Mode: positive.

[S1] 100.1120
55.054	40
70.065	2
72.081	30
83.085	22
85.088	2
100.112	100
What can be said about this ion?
The ion is C6H14N+. Class: Organonitrogen compounds. (p = 1.00). Observed at 553 s.

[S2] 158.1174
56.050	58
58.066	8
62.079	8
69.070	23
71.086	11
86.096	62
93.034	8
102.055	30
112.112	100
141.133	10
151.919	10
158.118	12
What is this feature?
C8H16NO2+; most likely C8H15NO2 as [M+H]+. No structure assigned. (p = 0.84). Observed at 550 s.
Candidates for C8H15NO2 [M+H]+, with the chance of each: 0.12 2-(ethenylamino)-4-methylpentanoic acid, C=CNC(CC(C)C)C(=O)O | 0.04 2-methyl-4-(2-methylpropyl)-1,3-oxazolidin-5-one, CC(C)CC1NC(C)OC1=O | 0.84 something else

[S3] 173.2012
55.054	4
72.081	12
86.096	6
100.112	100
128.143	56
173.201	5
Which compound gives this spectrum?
C10H25N2+; most likely C10H24N2 as [M+H]+. No structure assigned. Class: Organonitrogen compounds. (p = 0.97). Observed at 552 s.
Candidates for C10H24N2 [M+H]+, with the chance of each: 0.13 1-N,1-N,3-N-triethylbutane-1,3-diamine, CCNC(C)CCN(CC)CC | 0.87 something else

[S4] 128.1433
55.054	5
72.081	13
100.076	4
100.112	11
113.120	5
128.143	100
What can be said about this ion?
The ion is C8H18N+. (p = 0.99). Observed at 552 s.

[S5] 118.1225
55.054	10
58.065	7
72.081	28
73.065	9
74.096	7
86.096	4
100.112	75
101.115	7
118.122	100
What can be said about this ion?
C6H16NO+; most likely C6H15NO as [M+H]+. No structure assigned. (p = 0.99). Observed at 551 s.
Candidates for C6H15NO [M+H]+, with the chance of each: 0.38 N,N-Diethylethanolamine, CCN(CC)CCO | 0.07 3-(ethylamino)butan-2-ol, CCNC(C)C(C)O | 0.55 something else

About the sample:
Species: Mus musculus
Mass spectrometer: Q Exactive
Study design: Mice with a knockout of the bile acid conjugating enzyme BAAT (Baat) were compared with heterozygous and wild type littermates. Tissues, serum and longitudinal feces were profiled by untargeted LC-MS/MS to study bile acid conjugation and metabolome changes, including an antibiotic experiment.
Run details: extract: 70% methanol; material: blood serum
Title: BAAT knockout mouse metabolome
Repository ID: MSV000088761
